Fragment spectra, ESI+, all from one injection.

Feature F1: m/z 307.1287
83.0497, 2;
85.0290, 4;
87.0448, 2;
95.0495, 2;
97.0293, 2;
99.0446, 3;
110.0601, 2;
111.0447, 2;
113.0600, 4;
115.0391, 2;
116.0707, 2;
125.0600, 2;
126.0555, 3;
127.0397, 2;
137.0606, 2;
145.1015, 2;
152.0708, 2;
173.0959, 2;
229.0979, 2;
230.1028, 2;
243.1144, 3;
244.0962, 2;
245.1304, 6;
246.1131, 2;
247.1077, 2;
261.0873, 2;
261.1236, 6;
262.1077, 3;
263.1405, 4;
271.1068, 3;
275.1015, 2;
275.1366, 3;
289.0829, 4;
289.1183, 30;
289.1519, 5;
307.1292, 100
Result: Composition C15H19N2O5+; not identified further. (p = 1.00). Retention 1.8 min.
Annotated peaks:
- 83.0497 C5H7O+
- 85.0290 C4H5O2+
- 87.0448 C4H7O2+
- 95.0495 C6H7O+
- 97.0293 C5H5O2+
- 99.0446 C5H7O2+
- 110.0601 C6H8NO+ (C9H11NO4 lost)
- 111.0447 C6H7O2+ (C9H12N2O3 lost)
- 113.0600 C6H9O2+ (C9H10N2O3 lost)
- 115.0391 C5H7O3+ (C10H12N2O2 lost)
- 116.0707 C5H10NO2+ (C10H9NO3 lost)
- 125.0600 C7H9O2+ (C8H10N2O3 lost)
- 126.0555 C6H8NO2+ (C9H11NO3 lost)
- 127.0397 C6H7O3+ (C9H12N2O2 lost)
- 137.0606 C8H9O2+ (C7H10N2O3 lost)
- 145.1015 C11H13+ (C4H6N2O5 lost)
- 152.0708 C8H10NO2+ (C7H9NO3 lost)
- 173.0959 C12H13O+ (C3H6N2O4 lost)
- 229.0979 C13H13N2O2+ (C2H6O3 lost)
- 230.1028 C10H16NO5+ (C5H3N lost)
- 246.1131 C14H16NO3+ (CH3NO2 lost)
- 247.1077 C13H15N2O3+ (C2H4O2 lost)
- 261.0873 C13H13N2O4+ (C2H6O lost)
- 261.1236 C14H17N2O3+ (CH2O2 lost)
- 262.1077 C14H16NO4+ (CH3NO lost)
- 263.1405 C14H19N2O3+ (CO2 lost)
- 289.1183 C15H17N2O4+ (H2O lost)
- 307.1292 C15H19N2O5+ (precursor)

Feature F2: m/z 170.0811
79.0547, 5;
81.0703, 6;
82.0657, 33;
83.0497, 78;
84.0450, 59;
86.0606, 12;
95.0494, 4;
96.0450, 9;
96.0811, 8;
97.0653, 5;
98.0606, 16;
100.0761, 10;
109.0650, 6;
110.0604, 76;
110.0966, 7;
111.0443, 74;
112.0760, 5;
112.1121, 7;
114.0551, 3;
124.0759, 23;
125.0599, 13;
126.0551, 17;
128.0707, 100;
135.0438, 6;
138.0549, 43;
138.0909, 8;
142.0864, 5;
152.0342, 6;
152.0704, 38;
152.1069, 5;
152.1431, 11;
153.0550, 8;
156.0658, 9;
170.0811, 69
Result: Composition C8H12NO3+; not identified further. Possibly formed in the source. (p = 1.00). Retention 1.7 min.
Annotated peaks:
- 79.0547 C6H7+ (C2H5NO3 lost)
- 81.0703 C6H9+ (C2H3NO3 lost)
- 82.0657 C5H8N+ (C3H4O3 lost)
- 83.0497 C5H7O+ (C3H5NO2 lost)
- 84.0450 C4H6NO+ (C4H6O2 lost)
- 86.0606 C4H8NO+ (C4H4O2 lost)
- 95.0494 C6H7O+ (C2H5NO2 lost)
- 96.0450 C5H6NO+ (C3H6O2 lost)
- 96.0811 C6H10N+ (C2H2O3 lost)
- 97.0653 C6H9O+ (C2H3NO2 lost)
- 98.0606 C5H8NO+ (C3H4O2 lost)
- 100.0761 C5H10NO+ (C3H2O2 lost)
- 109.0650 C7H9O+ (CH3NO2 lost)
- 110.0604 C6H8NO+ (C2H4O2 lost)
- 111.0443 C6H7O2+ (C2H5NO lost)
- 112.0760 C6H10NO+ (C2H2O2 lost)
- 124.0759 C7H10NO+ (CH2O2 lost)
- 125.0599 C7H9O2+ (CH3NO lost)
- 126.0551 C6H8NO2+ (C2H4O lost)
- 128.0707 C6H10NO2+ (C2H2O lost)
- 135.0438 C8H7O2+ (H2O + NH3 lost)
- 138.0549 C7H8NO2+ (CH4O lost)
- 142.0864 C7H12NO2+ (CO lost)
- 152.0704 C8H10NO2+ (H2O lost)
- 153.0550 C8H9O3+ (NH3 lost)
- 156.0658 C7H10NO3+ (CH2 lost)
- 170.0811 C8H12NO3+ (precursor)

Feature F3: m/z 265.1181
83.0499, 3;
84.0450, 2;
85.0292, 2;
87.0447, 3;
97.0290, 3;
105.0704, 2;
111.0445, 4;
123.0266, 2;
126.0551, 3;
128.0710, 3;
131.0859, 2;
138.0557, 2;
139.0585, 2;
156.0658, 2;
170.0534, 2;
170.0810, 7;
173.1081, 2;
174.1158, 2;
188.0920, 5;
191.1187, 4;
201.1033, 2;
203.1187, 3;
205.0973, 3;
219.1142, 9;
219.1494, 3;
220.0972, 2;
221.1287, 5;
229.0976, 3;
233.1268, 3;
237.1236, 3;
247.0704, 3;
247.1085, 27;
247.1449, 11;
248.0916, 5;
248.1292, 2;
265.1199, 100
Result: Composition C13H17N2O4+; not identified further. (p = 1.00). Retention 1.7 min.
Annotated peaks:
- 83.0499 C5H7O+ (C8H10N2O3 lost)
- 84.0450 C4H6NO+ (C9H11NO3 lost)
- 85.0292 C4H5O2+ (C9H12N2O2 lost)
- 87.0447 C4H7O2+ (C9H10N2O2 lost)
- 97.0290 C5H5O2+ (C8H12N2O2 lost)
- 105.0704 C8H9+ (C5H8N2O4 lost)
- 111.0445 C6H7O2+ (C7H10N2O2 lost)
- 126.0551 C6H8NO2+ (C7H9NO2 lost)
- 128.0710 C6H10NO2+ (C7H7NO2 lost)
- 131.0859 C10H11+ (C3H6N2O4 lost)
- 138.0557 C7H8NO2+ (C6H9NO2 lost)
- 156.0658 C7H10NO3+ (C6H7NO lost)
- 170.0810 C8H12NO3+ (C5H5NO lost)
- 173.1081 C11H13N2+ (C2H4O4 lost)
- 188.0920 C8H14NO4+ (C5H3N lost)
- 191.1187 C11H15N2O+ (C2H2O3 lost)
- 201.1033 C12H13N2O+ (CH2O2 + H2O lost)
- 203.1187 C12H15N2O+ (CH2O3 lost)
- 205.0973 C11H13N2O2+ (C2H4O2 lost)
- 219.1142 C12H15N2O2+ (CH2O2 lost)
- 220.0972 C12H14NO3+ (CH3NO lost)
- 221.1287 C12H17N2O2+ (CO2 lost)
- 229.0976 C13H13N2O2+ (2 H2O lost)
- 237.1236 C12H17N2O3+ (CO lost)
- 247.1085 C13H15N2O3+ (H2O lost)
- 248.0916 C13H14NO4+ (NH3 lost)
- 265.1199 C13H17N2O4+ (precursor)

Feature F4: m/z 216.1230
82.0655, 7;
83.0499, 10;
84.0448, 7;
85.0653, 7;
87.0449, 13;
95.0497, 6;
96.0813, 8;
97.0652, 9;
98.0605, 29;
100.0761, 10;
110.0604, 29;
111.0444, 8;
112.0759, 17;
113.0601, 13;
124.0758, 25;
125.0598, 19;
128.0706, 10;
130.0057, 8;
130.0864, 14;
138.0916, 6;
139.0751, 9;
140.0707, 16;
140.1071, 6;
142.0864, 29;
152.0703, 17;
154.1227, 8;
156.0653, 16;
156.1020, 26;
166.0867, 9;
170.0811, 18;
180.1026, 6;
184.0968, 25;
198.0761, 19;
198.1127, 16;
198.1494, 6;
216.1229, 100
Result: Composition C10H18NO4+; not identified further. (p = 1.00). Retention 1.8 min.
Annotated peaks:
- 82.0655 C5H8N+ (C5H10O4 lost)
- 83.0499 C5H7O+ (C5H11NO3 lost)
- 84.0448 C4H6NO+ (C6H12O3 lost)
- 85.0653 C5H9O+ (C5H9NO3 lost)
- 87.0449 C4H7O2+ (C6H11NO2 lost)
- 95.0497 C6H7O+ (C4H11NO3 lost)
- 96.0813 C6H10N+ (C4H8O4 lost)
- 97.0652 C6H9O+ (C4H9NO3 lost)
- 98.0605 C5H8NO+ (C5H10O3 lost)
- 100.0761 C5H10NO+ (C5H8O3 lost)
- 110.0604 C6H8NO+ (C4H10O3 lost)
- 111.0444 C6H7O2+ (C4H11NO2 lost)
- 112.0759 C6H10NO+ (C4H8O3 lost)
- 113.0601 C6H9O2+ (C4H9NO2 lost)
- 124.0758 C7H10NO+ (C3H8O3 lost)
- 125.0598 C7H9O2+ (C3H9NO2 lost)
- 128.0706 C6H10NO2+ (C4H8O2 lost)
- 130.0864 C6H12NO2+ (C4H6O2 lost)
- 138.0916 C8H12NO+ (C2H6O3 lost)
- 139.0751 C8H11O2+ (C2H7NO2 lost)
- 140.0707 C7H10NO2+ (C3H8O2 lost)
- 140.1071 C8H14NO+ (C2H4O3 lost)
- 142.0864 C7H12NO2+ (C3H6O2 lost)
- 152.0703 C8H10NO2+ (C2H8O2 lost)
- 154.1227 C9H16NO+ (CH2O3 lost)
- 156.0653 C7H10NO3+ (C3H8O lost)
- 156.1020 C8H14NO2+ (C2H4O2 lost)
- 166.0867 C9H12NO2+ (CH6O2 lost)
- 170.0811 C8H12NO3+ (C2H6O lost)
- 180.1026 C10H14NO2+ (2 H2O lost)
- 184.0968 C9H14NO3+ (CH4O lost)
- 198.1127 C10H16NO3+ (H2O lost)
- 216.1229 C10H18NO4+ (precursor)

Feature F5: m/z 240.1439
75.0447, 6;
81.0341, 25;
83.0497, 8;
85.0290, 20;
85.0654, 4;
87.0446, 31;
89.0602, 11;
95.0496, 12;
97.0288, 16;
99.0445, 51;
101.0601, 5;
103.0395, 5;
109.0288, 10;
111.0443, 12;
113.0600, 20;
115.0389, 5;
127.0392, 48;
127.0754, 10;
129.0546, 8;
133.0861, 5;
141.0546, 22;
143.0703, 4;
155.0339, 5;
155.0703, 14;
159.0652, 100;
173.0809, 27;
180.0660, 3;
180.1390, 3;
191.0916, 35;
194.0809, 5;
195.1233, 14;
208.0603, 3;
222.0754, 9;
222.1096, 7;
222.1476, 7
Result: Likely formula C9H18O6 ([M+NH4]+, ion C9H22NO6+). (p = 0.99). Retention 1.8 min.
Annotated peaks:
- 75.0447 C3H7O2+ (C6H15NO4 lost)
- 81.0341 C5H5O+ (C4H17NO5 lost)
- 83.0497 C5H7O+ (C4H15NO5 lost)
- 85.0290 C4H5O2+ (C5H17NO4 lost)
- 85.0654 C5H9O+ (C4H13NO5 lost)
- 87.0446 C4H7O2+ (C5H15NO4 lost)
- 89.0602 C4H9O2+ (C5H13NO4 lost)
- 95.0496 C6H7O+ (C3H15NO5 lost)
- 97.0288 C5H5O2+ (C4H17NO4 lost)
- 99.0445 C5H7O2+ (C4H15NO4 lost)
- 101.0601 C5H9O2+ (C4H13NO4 lost)
- 103.0395 C4H7O3+ (C5H15NO3 lost)
- 109.0288 C6H5O2+ (C3H17NO4 lost)
- 111.0443 C6H7O2+ (C3H15NO4 lost)
- 113.0600 C6H9O2+ (C3H13NO4 lost)
- 115.0389 C5H7O3+ (C4H15NO3 lost)
- 127.0392 C6H7O3+ (C3H15NO3 lost)
- 127.0754 C7H11O2+ (C2H11NO4 lost)
- 129.0546 C6H9O3+ (C3H13NO3 lost)
- 133.0861 C6H13O3+ (C3H9NO3 lost)
- 141.0546 C7H9O3+ (C2H13NO3 lost)
- 155.0703 C8H11O3+ (CH11NO3 lost)
- 159.0652 C7H11O4+ (C2H11NO2 lost)
- 173.0809 C8H13O4+ (CH9NO2 lost)
- 191.0916 C8H15O5+ (CH7NO lost)
- 195.1233 C8H19O5+ (CH3NO lost)

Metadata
Source given for the study: environmental samples
Acquired on: Q Exactive
Sample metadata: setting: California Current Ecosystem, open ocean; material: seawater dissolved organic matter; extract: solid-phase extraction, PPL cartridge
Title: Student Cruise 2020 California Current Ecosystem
Tags: DOM, Ocean, CCE
Repository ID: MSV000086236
